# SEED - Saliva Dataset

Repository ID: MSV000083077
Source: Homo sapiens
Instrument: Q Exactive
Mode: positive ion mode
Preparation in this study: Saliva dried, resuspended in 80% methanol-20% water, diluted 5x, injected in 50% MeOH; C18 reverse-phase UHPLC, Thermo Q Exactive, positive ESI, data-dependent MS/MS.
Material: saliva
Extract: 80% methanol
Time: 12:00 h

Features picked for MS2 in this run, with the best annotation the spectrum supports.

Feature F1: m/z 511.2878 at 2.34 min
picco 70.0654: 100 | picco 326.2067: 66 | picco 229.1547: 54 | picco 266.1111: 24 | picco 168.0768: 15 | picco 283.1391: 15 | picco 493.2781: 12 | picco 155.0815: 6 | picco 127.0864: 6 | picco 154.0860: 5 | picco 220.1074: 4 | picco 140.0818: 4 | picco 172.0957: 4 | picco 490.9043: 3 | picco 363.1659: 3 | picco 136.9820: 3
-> Main product ions: 493.2781 C23H37N6O6+, 326.2067 C16H28N3O4+, 283.1391 C12H19N4O4+, 229.1547 C11H21N2O3+, 168.0768 C7H10N3O2+, 70.0654 C4H8N+. Likely formula C23H38N6O7 ([M+H]+, ion C23H39N6O7+).

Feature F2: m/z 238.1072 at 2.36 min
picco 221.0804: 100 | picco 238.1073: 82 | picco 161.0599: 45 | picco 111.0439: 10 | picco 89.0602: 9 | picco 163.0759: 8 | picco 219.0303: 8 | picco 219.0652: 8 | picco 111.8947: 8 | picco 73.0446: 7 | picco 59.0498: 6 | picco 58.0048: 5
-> Ion formula C12H16NO4+; adduct and structure open.

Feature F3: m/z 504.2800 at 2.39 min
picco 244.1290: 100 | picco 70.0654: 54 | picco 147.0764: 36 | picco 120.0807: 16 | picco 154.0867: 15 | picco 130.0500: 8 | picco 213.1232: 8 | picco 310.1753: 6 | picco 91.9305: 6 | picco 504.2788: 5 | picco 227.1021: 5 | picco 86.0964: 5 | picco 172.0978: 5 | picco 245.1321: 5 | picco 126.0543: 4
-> Assigned ions: 244.1290 C10H18N3O4+, 70.0654 C4H8N+. Ion formula C25H38N5O6+; adduct and structure open.

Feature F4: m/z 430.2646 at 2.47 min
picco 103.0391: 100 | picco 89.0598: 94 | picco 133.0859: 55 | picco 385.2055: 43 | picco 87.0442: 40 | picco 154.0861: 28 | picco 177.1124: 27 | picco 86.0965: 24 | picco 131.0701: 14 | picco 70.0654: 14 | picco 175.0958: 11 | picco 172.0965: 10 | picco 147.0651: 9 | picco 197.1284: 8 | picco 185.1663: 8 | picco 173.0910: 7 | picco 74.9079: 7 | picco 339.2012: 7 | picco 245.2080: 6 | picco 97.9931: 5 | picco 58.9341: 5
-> Ion formula C18H40NO10+; adduct and structure open.

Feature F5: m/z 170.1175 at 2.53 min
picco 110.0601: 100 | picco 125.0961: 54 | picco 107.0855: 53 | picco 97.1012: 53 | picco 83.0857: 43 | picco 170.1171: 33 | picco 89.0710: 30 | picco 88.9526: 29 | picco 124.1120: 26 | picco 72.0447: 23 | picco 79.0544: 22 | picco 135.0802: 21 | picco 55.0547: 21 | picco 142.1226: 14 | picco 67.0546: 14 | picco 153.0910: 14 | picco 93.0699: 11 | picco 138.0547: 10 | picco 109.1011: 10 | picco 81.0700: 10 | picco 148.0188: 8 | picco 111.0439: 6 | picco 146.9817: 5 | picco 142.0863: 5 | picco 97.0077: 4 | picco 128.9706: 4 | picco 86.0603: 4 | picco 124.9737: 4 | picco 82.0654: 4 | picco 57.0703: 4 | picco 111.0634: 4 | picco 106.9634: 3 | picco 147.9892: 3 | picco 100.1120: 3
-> Assigned ions: 125.0961 C8H13O+, 110.0601 C6H8NO+. Ion formula C9H16NO2+; adduct and structure open.

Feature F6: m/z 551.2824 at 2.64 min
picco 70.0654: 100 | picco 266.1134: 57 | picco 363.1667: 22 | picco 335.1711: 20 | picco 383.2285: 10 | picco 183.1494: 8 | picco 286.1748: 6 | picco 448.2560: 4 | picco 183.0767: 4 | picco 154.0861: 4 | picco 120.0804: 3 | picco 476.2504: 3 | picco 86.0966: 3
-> Likely formula C25H38N6O8 ([M+H]+, ion C25H39N6O8+). Likely class: Polypeptides.

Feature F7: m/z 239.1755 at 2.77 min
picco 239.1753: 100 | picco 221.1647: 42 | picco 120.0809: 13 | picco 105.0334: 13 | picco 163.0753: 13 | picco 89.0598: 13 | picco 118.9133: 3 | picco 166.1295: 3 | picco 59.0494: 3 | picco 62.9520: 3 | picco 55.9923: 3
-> Main product ions: 221.1647 C13H21N2O+, 120.0809 C8H10N+, 105.0334 C7H5O+, 59.0494 C3H7O+. Ion formula C13H23N2O2+; adduct and structure open.

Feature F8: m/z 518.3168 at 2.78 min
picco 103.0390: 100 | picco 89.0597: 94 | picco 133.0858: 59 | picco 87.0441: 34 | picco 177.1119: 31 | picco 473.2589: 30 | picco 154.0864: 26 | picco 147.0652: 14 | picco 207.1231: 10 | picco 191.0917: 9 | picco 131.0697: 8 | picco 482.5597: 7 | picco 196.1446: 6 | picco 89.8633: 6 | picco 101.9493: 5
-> Peaks explained: 473.2589 C20H41O12+, 177.1119 C8H17O4+, 133.0858 C6H13O3+, 103.0390 C4H7O3+, 89.0597 C4H9O2+, 87.0441 C4H7O2+. Ion formula C22H48NO12+; adduct and structure open.

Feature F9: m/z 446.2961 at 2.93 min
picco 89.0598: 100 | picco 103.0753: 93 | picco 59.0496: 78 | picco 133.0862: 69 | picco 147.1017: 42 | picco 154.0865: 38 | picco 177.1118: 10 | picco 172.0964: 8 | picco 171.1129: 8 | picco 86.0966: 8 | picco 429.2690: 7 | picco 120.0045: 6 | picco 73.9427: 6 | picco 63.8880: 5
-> Main product ions: 154.0865 C8H12NO2+, 147.1017 C7H15O3+, 133.0862 C6H13O3+, 103.0753 C5H11O2+, 89.0598 C4H9O2+, 59.0496 C3H7O+. Ion formula C19H44NO10+; adduct and structure open.

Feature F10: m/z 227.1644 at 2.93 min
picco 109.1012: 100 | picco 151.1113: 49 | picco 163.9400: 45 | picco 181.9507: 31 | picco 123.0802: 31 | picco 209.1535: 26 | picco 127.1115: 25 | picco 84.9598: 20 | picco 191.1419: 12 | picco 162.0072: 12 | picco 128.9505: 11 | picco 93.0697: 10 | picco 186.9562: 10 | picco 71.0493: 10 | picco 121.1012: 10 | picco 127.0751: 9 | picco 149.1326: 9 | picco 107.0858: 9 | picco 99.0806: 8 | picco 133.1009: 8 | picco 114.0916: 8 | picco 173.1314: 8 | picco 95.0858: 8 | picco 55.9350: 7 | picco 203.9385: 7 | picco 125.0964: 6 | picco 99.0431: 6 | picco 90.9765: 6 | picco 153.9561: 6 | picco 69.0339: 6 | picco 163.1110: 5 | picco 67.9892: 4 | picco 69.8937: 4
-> Likely formula C13H22O3 ([M+H]+, ion C13H23O3+).
Candidates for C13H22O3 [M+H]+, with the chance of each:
  6,6-dimethyl-2,5,10-undecanetrione, CC(=O)CCCC(C)(C)C(=O)CCC(C)=O: 0.19
  something else: 0.81

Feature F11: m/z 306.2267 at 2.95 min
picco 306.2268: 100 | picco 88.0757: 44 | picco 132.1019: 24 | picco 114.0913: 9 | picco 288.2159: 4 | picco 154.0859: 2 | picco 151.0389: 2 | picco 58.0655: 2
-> Tentative composition C15H32NO5+. This ion alone may not settle the call.

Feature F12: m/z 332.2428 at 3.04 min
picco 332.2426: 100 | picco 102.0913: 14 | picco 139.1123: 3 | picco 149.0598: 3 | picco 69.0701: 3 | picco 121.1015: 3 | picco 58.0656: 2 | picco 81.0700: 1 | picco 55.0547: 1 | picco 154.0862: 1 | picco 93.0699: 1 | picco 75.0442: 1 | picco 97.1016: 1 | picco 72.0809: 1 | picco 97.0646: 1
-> Main product ions: 149.0598 C9H9O2+, 139.1123 C9H15O+, 102.0913 C5H12NO+, 69.0701 C5H9+. Level 4: C17H34NO5+.

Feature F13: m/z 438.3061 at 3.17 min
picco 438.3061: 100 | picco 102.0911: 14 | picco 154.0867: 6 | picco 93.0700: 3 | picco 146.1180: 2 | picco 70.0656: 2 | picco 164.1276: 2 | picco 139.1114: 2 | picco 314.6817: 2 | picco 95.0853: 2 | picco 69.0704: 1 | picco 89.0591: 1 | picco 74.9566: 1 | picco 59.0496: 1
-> The ion is best explained as C21H44NO8+.

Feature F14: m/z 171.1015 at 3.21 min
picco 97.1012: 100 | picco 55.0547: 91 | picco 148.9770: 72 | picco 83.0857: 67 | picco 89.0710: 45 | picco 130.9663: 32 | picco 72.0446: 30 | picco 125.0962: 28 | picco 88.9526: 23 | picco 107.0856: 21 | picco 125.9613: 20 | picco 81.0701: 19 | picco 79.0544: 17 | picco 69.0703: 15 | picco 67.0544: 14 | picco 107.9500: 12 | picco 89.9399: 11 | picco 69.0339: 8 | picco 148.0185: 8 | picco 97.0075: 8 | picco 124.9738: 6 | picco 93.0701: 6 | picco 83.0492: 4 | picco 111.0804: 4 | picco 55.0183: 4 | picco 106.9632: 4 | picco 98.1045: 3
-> Ion formula C9H15O3+; adduct and structure open. Likely class: Lactones.

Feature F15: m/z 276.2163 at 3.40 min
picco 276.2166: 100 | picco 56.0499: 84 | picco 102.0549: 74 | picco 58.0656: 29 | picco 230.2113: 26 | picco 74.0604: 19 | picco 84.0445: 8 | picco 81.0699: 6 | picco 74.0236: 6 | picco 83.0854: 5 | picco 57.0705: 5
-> Likely formula C14H29NO4 ([M+H]+, ion C14H30NO4+). Likely class: Carboxylic acids and derivatives.

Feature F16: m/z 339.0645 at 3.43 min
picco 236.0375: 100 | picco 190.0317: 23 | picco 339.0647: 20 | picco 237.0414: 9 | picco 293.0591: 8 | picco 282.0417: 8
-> Likely formula C14H14N2O6S ([M+H]+, ion C14H15N2O6S+).

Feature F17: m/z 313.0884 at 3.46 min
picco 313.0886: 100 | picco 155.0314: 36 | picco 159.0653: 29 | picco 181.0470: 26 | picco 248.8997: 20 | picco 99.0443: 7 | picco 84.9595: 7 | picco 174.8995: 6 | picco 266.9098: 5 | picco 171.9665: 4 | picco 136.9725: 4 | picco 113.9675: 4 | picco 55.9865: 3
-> Likely formula C12H18O8 ([M+Na]+, ion C12H18NaO8+).
Candidates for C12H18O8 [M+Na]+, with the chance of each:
  COC(=O)CCC(=O)OCCOC(=O)CCC(=O)OC: 0.17
  2-(2-acetyloxypropanoyloxy)ethyl 2-acetyloxypropanoate, CC(=O)OC(C)C(=O)OCCOC(=O)C(C)OC(C)=O: 0.11
  2,3-diacetyloxypropyl 2-acetyloxypropanoate, CC(=O)OCC(COC(=O)C(C)OC(C)=O)OC(C)=O: 0.10
  2-(3-acetyloxypropanoyloxy)ethyl 3-acetyloxypropanoate, CC(=O)OCCC(=O)OCCOC(=O)CCOC(C)=O: 0.09
  something else: 0.53

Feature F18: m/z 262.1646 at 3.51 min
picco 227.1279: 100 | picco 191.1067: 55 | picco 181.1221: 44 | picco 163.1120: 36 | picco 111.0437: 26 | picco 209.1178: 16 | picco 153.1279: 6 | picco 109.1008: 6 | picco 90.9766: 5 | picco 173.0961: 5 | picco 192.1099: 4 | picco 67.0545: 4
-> Likely formula C12H20O5 ([M+NH4]+, ion C12H24NO5+).
Candidates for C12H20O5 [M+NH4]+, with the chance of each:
  4-Oxododecanedioic acid, O=C(O)CCCCCCCC(=O)CCC(=O)O: 0.30
  6-Oxododecanedioic acid, O=C(O)CCCCCC(=O)CCCCC(=O)O: 0.04
  something else: 0.66
